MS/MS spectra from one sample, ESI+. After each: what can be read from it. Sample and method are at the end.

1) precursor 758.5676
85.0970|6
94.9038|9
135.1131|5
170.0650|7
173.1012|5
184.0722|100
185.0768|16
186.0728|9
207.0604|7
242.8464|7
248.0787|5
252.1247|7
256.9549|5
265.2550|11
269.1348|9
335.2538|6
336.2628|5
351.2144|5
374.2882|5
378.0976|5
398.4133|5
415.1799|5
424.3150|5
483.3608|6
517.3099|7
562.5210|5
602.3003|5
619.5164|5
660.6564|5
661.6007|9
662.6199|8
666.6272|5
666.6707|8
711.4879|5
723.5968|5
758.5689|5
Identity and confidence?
Fragments are those of a phosphatidylcholine. Mass fits PC 34:2, C42H80NO8P, as [M+H]+. Sum composition; the individual chains are not resolved. RT = 533 s.
Fragment ions: 184.0722 = C5H15NO4P+; 252.1247 = C13H18NO4+; 269.1348 = C21H17+; 351.2144 = C20H31O5+; 374.2882 = C20H40NO5+; 483.3608 = C28H52O4P+; 562.5210 = C36H68NO3+; 758.5689 = C42H81NO8P+ (precursor)

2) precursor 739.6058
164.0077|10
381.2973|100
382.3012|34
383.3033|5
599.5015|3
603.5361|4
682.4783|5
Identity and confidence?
Composition C42H84NaO8+; not identified further. RT = 548 s

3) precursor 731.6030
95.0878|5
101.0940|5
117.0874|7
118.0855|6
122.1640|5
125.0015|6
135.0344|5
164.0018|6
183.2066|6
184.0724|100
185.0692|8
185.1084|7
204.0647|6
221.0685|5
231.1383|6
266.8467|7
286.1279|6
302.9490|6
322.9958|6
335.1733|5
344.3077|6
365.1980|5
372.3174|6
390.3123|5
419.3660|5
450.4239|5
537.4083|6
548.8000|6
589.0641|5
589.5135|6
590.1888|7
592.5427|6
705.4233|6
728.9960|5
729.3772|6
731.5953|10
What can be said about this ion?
[M+H]+ of SM 36:1;O2, C41H83N2O6P (rule-based lipid annotation). RT = 554 s.
Fragment ions: 118.0855 = C5H12NO2+; 184.0724 = C5H15NO4P+; 185.0692 = C4H14N2O4P+; 221.0685 = C7H14N2O4P+; 231.1383 = C15H19O2+; 390.3123 = C21H45NO3P+; 419.3660 = C24H52O3P+; 592.5427 = C34H75NO4P+

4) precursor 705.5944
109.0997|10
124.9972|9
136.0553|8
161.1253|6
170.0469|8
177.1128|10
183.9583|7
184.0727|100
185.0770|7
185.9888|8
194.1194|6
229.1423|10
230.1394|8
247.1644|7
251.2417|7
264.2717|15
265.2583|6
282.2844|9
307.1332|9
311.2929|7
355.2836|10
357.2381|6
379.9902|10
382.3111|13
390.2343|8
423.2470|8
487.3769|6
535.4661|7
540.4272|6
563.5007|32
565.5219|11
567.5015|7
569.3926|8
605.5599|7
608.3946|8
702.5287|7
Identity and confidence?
SM 34:0;O2, C39H81N2O6P, [M+H]+; sphingomyelin by its class-specific fragments. Only the total of carbons and double bonds is known. RT = 556 s.
Fragment ions: 124.9972 = C4HN2O3+; 184.0727 = C5H15NO4P+; 311.2929 = C20H39O2+

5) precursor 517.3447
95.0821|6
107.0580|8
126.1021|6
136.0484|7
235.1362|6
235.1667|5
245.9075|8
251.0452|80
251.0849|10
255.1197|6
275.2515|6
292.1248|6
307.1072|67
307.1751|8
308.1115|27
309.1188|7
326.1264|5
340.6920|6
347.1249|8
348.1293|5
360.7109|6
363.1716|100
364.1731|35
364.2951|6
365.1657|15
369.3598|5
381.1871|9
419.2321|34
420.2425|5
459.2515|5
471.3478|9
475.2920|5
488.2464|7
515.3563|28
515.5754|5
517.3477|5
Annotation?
Ion C31H50O4P+, likely [M+H]+ of C31H49O4P; structure open. Likely class: Organic phosphoric acids and derivatives. RT = 621 s.
Fragment ions: 251.0452 = C12H12O4P+; 307.1072 = C16H20O4P+; 363.1716 = C20H28O4P+; 419.2321 = C24H36O4P+ (C7H14 lost); 517.3477 = C31H50O4P+ (precursor)
Candidates for C31H49O4P [M+H]+, with the chance of each: CC(C)OP(=O)(Oc1ccc(C(C)(C)C)cc1C(C)(C)C)Oc1ccc(C(C)(C)C)cc1C(C)(C)C (in silico) 0.14; CCCOP(=O)(Oc1ccc(C(C)(C)C)cc1C(C)(C)C)Oc1ccc(C(C)(C)C)cc1C(C)(C)C (in silico) 0.06; other 0.80

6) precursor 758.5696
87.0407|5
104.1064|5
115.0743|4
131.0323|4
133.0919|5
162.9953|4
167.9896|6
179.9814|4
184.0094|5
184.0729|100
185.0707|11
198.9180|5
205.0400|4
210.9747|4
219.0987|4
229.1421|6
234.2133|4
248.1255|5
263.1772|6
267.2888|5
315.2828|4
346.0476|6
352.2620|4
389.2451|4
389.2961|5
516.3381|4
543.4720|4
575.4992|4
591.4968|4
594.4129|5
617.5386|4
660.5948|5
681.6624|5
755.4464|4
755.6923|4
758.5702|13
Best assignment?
Lipid: PC 34:2 (C42H80NO8P, [M+H]+). Only the total of carbons and double bonds is known. RT = 629 s.
Fragment ions: 104.1064 = C5H14NO+; 115.0743 = C6H11O2+; 184.0729 = C5H15NO4P+; 229.1421 = C12H21O4+; 263.1772 = C13H28O3P+; 594.4129 = C30H61NO8P+; 660.5948 = C42H78NO4+ (H3PO4 lost); 758.5702 = C42H81NO8P+ (precursor)

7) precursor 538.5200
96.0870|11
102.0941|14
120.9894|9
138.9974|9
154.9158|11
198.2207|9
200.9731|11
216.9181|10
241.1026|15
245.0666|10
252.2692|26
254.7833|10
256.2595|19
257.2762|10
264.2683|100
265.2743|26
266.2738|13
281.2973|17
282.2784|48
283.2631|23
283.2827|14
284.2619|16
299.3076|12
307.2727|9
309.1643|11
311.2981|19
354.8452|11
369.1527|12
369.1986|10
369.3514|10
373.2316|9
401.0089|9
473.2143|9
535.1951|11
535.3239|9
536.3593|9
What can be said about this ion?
[M+H]+ of Cer 18:1;O2/16:0, C34H67NO3 (rule-based lipid annotation). RT = 747 s.
Fragment ions: 198.2207 = C13H28N+; 252.2692 = C17H34N+; 264.2683 = C18H34N+; 282.2784 = C18H36NO+; 283.2631 = C18H35O2+

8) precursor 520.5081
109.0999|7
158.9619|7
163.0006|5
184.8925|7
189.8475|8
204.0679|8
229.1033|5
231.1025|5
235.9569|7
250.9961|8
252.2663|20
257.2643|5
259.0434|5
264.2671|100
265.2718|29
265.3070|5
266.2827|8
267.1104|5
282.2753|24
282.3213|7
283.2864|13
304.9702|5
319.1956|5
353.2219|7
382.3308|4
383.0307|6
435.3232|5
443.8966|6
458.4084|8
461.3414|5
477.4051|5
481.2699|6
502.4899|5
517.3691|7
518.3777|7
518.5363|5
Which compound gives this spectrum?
Lipid: Cer 18:1;O2/16:0 (C34H67NO3, [M+H-H2O]+). RT = 751 s.
Fragment ions: 109.0999 = C8H13+; 264.2671 = C18H34N+; 266.2827 = C18H36N+

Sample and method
Species named by the depositors: Homo sapiens
MS platform: maXis
Preparation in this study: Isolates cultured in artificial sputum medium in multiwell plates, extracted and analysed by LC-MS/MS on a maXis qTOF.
Medium: artificial sputum medium
Material: culture
Study: CF Strains ASM Media
Keywords: Cystic Fibrosis, isolates, pathogen
